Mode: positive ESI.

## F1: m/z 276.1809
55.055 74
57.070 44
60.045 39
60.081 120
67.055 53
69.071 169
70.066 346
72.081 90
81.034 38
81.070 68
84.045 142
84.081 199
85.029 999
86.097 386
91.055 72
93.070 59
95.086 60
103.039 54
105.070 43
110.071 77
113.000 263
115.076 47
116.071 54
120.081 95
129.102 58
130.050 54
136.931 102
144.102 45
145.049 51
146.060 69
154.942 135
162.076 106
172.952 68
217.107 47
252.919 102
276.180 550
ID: [M+H]+ of CAR 6:0;O, C13H25NO5 (rule-based lipid annotation). Elutes at 1.1 min.
Peak assignments: 55.055 = C4H7+; 57.070 = C4H9+; 60.081 = C3H10N+; 67.055 = C5H7+; 69.071 = C5H9+; 70.066 = C4H8N+; 72.081 = C4H10N+; 81.070 = C6H9+; 84.045 = C4H6NO+; 84.081 = C5H10N+; 85.029 = C4H5O2+; 86.097 = C5H12N+; 91.055 = C7H7+; 93.070 = C7H9+; 95.086 = C7H11+; 103.039 = C4H7O3+; 105.070 = C8H9+; 115.076 = C6H11O2+; 116.071 = C5H10NO2+; 120.081 = C8H10N+; 130.050 = C5H8NO3+; 144.102 = C7H14NO2+; 145.049 = C6H9O4+; 146.060 = C9H8NO+; 162.076 = C6H12NO4+; 217.107 = C10H17O5+; 276.180 = precursor

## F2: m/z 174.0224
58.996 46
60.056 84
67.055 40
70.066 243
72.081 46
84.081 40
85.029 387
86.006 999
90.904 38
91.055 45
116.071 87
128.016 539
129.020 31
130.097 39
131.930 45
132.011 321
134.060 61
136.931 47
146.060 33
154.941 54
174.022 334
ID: Ion formula probably C6H8NO3S+. Another ion of the same compound would help confirm this. Elutes at 1.1 min.
Peak assignments: 58.996 = C2H3S+; 67.055 = C5H7+; 70.066 = C4H8N+; 85.029 = C4H5O2+; 86.006 = C3H4NS+; 128.016 = C5H6NOS+; 132.011 = C4H6NO2S+; 174.022 = precursor

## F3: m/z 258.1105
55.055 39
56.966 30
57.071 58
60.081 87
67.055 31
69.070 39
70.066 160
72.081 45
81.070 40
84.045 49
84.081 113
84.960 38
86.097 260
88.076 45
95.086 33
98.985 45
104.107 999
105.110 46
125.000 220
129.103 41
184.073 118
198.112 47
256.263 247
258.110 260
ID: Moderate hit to Glycero-3-phosphocholine, C[N+](C)(C)CCOP(=O)([O-])OCC(O)CO; C8H20NO6P as [M+H]+. The formula is firmer than the structure. Elutes at 1.1 min.
Peak assignments: 60.081 = C3H10N+; 86.097 = C5H12N+; 98.985 = H4O4P+; 104.107 = C5H14NO+; 125.000 = C2H6O4P+; 184.073 = C5H15NO4P+; 258.110 = precursor

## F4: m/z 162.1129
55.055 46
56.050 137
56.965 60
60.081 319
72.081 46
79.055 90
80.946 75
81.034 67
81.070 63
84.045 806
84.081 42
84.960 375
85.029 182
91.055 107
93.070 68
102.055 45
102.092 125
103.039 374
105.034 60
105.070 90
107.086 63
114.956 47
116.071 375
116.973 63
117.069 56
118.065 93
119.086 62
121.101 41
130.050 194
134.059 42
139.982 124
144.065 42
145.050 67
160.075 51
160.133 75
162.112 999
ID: Ion formula C7H16NO3+; adduct and structure open. Elutes at 1.2 min.
Peak assignments: 55.055 = C4H7+; 56.050 = C3H6N+; 60.081 = C3H10N+; 72.081 = C4H10N+; 79.055 = C6H7+; 81.034 = C5H5O+; 81.070 = C6H9+; 84.045 = C4H6NO+; 84.081 = C5H10N+; 85.029 = C4H5O2+; 91.055 = C7H7+; 102.055 = C4H8NO2+; 102.092 = C5H12NO+; 103.039 = C4H7O3+; 116.071 = C5H10NO2+; 162.112 = precursor

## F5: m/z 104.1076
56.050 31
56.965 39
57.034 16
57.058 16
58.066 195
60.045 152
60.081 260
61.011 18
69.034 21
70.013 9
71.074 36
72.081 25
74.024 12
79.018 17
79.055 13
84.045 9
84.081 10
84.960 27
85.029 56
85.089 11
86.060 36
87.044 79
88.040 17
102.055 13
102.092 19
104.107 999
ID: Ion formula C5H14NO+; adduct and structure open. Elutes at 1.2 min.
Peak assignments: 56.050 = C3H6N+; 57.034 = C3H5O+; 58.066 = C3H8N+; 60.045 = C2H6NO+; 60.081 = C3H10N+; 72.081 = C4H10N+; 104.107 = precursor

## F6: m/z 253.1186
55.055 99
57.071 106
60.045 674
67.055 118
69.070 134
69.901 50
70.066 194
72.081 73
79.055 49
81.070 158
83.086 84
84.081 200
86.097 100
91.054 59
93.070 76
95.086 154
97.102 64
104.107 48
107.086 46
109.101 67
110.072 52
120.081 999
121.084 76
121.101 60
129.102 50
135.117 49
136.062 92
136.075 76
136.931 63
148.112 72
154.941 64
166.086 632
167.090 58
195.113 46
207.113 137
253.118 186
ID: [M+H]+ of C12H16N2O4. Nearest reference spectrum Ser-phe, NC(CO)C(=O)NC(Cc1ccccc1)C(=O)O; the fit is partial, so an isomer is as likely. Elutes at 1.2 min.
Peak assignments: 57.071 = C4H9+; 60.045 = C2H6NO+; 69.070 = C5H9+; 70.066 = C4H8N+; 72.081 = C4H10N+; 81.070 = C6H9+; 83.086 = C6H11+; 84.081 = C5H10N+; 86.097 = C5H12N+; 95.086 = C7H11+; 120.081 = C8H10N+; 129.102 = C6H13N2O+; 136.075 = C8H10NO+; 166.086 = C9H12NO2+; 195.113 = C10H15N2O2+; 207.113 = C11H15N2O2+; 253.118 = precursor

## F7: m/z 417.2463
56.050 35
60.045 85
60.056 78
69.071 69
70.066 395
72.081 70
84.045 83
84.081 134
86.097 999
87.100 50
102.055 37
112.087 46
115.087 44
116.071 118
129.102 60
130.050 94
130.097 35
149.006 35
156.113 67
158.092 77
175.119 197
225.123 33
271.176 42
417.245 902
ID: Ion C17H33N6O6+, likely [M+H]+ of C17H32N6O6; structure open. Elutes at 1.2 min.
Peak assignments: 60.045 = C2H6NO+; 69.071 = C5H9+; 70.066 = C4H8N+; 72.081 = C4H10N+; 84.045 = C4H6NO+; 84.081 = C5H10N+; 86.097 = C5H12N+; 112.087 = C5H10N3+; 115.087 = C5H11N2O+; 116.071 = C5H10NO2+; 129.102 = C6H13N2O+; 130.050 = C5H8NO3+; 156.113 = C7H14N3O+; 158.092 = C6H12N3O2+; 175.119 = C6H15N4O2+; 271.176 = C12H23N4O3+; 417.245 = precursor

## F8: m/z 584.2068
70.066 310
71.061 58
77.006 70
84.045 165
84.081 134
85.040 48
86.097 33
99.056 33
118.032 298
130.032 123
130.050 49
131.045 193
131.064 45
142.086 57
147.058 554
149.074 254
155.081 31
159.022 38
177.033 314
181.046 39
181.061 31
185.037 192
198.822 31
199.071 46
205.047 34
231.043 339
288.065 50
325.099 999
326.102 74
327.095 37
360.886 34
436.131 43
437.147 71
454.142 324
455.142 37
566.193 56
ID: Ion C21H38N5O10S2+, likely [M+H]+ of C21H37N5O10S2; structure open. Elutes at 1.3 min.
Structure candidates for C21H37N5O10S2 [M+H]+, most likely first: 23% CC(C)(CO)C(O)C(=O)NCCC(=O)NCCSSCC(NC(=O)CCC(N)C(=O)O)C(=O)NCC(=O)O (in silico); 77% something else
Peak assignments: 70.066 = C4H8N+; 71.061 = C3H7N2+; 77.006 = C2H5OS+; 84.045 = C4H6NO+; 84.081 = C5H10N+; 85.040 = C3H5N2O+; 118.032 = C4H8NOS+; 130.032 = C5H8NOS+; 130.050 = C5H8NO3+; 131.045 = C4H7N2O3+; 131.064 = C5H11N2S+; 142.086 = C7H12NO2+; 147.058 = C5H11N2OS+; 149.074 = C5H13N2OS+; 566.193 = C21H36N5O9S2+

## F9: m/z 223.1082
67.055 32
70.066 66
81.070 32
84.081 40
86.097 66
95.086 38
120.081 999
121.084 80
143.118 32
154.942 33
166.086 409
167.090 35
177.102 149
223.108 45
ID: Level 3: C11H14N2O3 | [M+H]+ | Glycyl-L-phenylalanine or isomer | NCC(=O)NC(Cc1ccccc1)C(=O)O. Elutes at 1.3 min.
Peak assignments: 70.066 = C4H8N+; 84.081 = C5H10N+; 86.097 = C5H12N+; 120.081 = C8H10N+; 166.086 = C9H12NO2+; 177.102 = C10H13N2O+; 223.108 = precursor

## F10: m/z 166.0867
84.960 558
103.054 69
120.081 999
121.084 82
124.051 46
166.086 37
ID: Ion formula C9H12NO2+; adduct and structure open. May be an in-source fragment. Elutes at 1.3 min.
Peak assignments: 103.054 = C8H7+; 120.081 = C8H10N+; 166.086 = precursor

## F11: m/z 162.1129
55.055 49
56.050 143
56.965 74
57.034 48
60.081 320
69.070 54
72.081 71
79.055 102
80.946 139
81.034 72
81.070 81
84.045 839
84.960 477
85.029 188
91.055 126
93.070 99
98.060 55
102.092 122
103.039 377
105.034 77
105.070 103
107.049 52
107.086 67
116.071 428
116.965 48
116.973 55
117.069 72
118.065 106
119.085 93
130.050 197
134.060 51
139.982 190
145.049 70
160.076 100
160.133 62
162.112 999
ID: Ion formula C7H16NO3+; adduct and structure open. Elutes at 1.3 min.
Peak assignments: 55.055 = C4H7+; 56.050 = C3H6N+; 57.034 = C3H5O+; 60.081 = C3H10N+; 69.070 = C5H9+; 72.081 = C4H10N+; 79.055 = C6H7+; 81.034 = C5H5O+; 81.070 = C6H9+; 84.045 = C4H6NO+; 85.029 = C4H5O2+; 91.055 = C7H7+; 98.060 = C5H8NO+; 102.092 = C5H12NO+; 103.039 = C4H7O3+; 116.071 = C5H10NO2+; 162.112 = precursor

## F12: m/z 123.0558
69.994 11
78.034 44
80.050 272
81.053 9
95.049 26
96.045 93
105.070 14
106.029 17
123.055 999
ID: Nicotinamide, C6H6N2O, [M+H]+, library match (level 2). SMILES NC(=O)c1cccnc1. Elutes at 1.4 min.
Peak assignments: 78.034 = C5H4N+; 80.050 = C5H6N+; 96.045 = C5H6NO+; 106.029 = C6H4NO+; 123.055 = precursor

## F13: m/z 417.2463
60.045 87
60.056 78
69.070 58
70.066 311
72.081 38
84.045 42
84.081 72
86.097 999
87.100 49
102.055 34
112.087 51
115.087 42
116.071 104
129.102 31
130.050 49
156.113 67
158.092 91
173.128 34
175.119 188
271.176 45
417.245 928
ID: Ion C17H33N6O6+, likely [M+H]+ of C17H32N6O6; structure open. Class: Polypeptides. Elutes at 1.4 min.
Peak assignments: 60.045 = C2H6NO+; 69.070 = C5H9+; 70.066 = C4H8N+; 84.045 = C4H6NO+; 84.081 = C5H10N+; 86.097 = C5H12N+; 112.087 = C5H10N3+; 115.087 = C5H11N2O+; 116.071 = C5H10NO2+; 130.050 = C5H8NO3+; 156.113 = C7H14N3O+; 158.092 = C6H12N3O2+; 175.119 = C6H15N4O2+; 271.176 = C12H23N4O3+; 417.245 = precursor

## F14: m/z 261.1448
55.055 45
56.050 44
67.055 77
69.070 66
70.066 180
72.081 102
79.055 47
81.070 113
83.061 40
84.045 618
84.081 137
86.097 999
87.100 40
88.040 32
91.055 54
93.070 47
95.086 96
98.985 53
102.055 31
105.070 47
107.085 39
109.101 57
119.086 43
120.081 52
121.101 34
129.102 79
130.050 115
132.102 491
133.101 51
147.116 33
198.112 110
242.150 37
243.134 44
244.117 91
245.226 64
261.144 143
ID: Level 3: C11H20N2O5 | [M+H]+ | gamma-Glutamylleucine or isomer | CC(C)CC(NC(=O)CCC(N)C(=O)O)C(=O)O. Elutes at 1.4 min.
Peak assignments: 56.050 = C3H6N+; 84.045 = C4H6NO+; 86.097 = C5H12N+; 102.055 = C4H8NO2+; 130.050 = C5H8NO3+; 132.102 = C6H14NO2+; 198.112 = C10H16NO3+; 243.134 = C11H19N2O4+; 244.117 = C11H18NO5+; 261.144 = precursor

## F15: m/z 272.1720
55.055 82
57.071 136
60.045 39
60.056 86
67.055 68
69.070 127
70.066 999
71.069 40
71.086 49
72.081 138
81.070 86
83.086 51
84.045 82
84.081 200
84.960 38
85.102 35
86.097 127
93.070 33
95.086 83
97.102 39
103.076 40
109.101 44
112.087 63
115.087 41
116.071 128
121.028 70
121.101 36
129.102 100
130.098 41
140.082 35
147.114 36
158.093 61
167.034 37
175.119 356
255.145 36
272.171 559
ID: Ion C11H22N5O3+, likely [M+H]+ of C11H21N5O3; structure open. Class: Carboxylic acids and derivatives. Elutes at 1.5 min.
Peak assignments: 55.055 = C4H7+; 57.071 = C4H9+; 67.055 = C5H7+; 69.070 = C5H9+; 70.066 = C4H8N+; 71.086 = C5H11+; 72.081 = C4H10N+; 81.070 = C6H9+; 83.086 = C6H11+; 84.045 = C4H6NO+; 84.081 = C5H10N+; 86.097 = C5H12N+; 95.086 = C7H11+; 103.076 = C5H11O2+; 109.101 = C8H13+; 112.087 = C5H10N3+; 115.087 = C5H11N2O+; 116.071 = C5H10NO2+; 121.028 = C7H5O2+; 129.102 = C6H13N2O+; 130.098 = C5H12N3O+; 158.093 = C6H12N3O2+; 175.119 = C6H15N4O2+; 272.171 = precursor

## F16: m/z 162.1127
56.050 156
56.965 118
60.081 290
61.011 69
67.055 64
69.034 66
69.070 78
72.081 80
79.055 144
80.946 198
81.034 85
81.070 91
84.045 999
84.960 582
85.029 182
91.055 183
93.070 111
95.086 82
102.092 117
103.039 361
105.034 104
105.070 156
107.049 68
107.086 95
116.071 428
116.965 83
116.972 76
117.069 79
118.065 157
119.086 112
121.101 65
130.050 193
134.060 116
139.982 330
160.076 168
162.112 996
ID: Ion formula C7H16NO3+; adduct and structure open. Elutes at 1.5 min.
Peak assignments: 56.050 = C3H6N+; 60.081 = C3H10N+; 67.055 = C5H7+; 69.034 = C4H5O+; 69.070 = C5H9+; 72.081 = C4H10N+; 79.055 = C6H7+; 81.034 = C5H5O+; 81.070 = C6H9+; 84.045 = C4H6NO+; 85.029 = C4H5O2+; 91.055 = C7H7+; 102.092 = C5H12NO+; 103.039 = C4H7O3+; 116.071 = C5H10NO2+; 162.112 = precursor

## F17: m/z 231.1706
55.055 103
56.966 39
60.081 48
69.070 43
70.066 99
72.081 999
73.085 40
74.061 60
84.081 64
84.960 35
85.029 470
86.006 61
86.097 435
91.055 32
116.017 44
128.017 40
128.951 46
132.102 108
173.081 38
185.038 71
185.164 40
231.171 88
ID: [M+H]+ of C11H22N2O3. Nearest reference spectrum ValylIsoleucine, CCC(C)C(NC(=O)C(N)C(C)C)C(=O)O; the fit is partial, so an isomer is as likely. Elutes at 1.5 min.
Peak assignments: 55.055 = C4H7+; 70.066 = C4H8N+; 72.081 = C4H10N+; 74.061 = C3H8NO+; 84.081 = C5H10N+; 86.097 = C5H12N+; 132.102 = C6H14NO2+; 185.164 = C10H21N2O+; 231.171 = precursor

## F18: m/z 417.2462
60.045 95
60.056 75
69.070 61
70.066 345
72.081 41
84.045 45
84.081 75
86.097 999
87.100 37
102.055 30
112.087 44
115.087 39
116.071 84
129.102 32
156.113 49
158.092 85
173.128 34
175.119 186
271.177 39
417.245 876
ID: Ion C17H33N6O6+, likely [M+H]+ of C17H32N6O6; structure open. Elutes at 1.6 min.
Peak assignments: 60.045 = C2H6NO+; 69.070 = C5H9+; 70.066 = C4H8N+; 72.081 = C4H10N+; 84.045 = C4H6NO+; 84.081 = C5H10N+; 86.097 = C5H12N+; 112.087 = C5H10N3+; 116.071 = C5H10NO2+; 156.113 = C7H14N3O+; 158.092 = C6H12N3O2+; 175.119 = C6H15N4O2+; 417.245 = precursor

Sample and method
Organism: Mus musculus
Mass spectrometer: Q Exactive Plus
Sample: health: acute Chagas disease (T. cruzi infected); intestine segment position: B; material: large intestine tissue; treatment: vehicle; time: 10 days of treatment
Study: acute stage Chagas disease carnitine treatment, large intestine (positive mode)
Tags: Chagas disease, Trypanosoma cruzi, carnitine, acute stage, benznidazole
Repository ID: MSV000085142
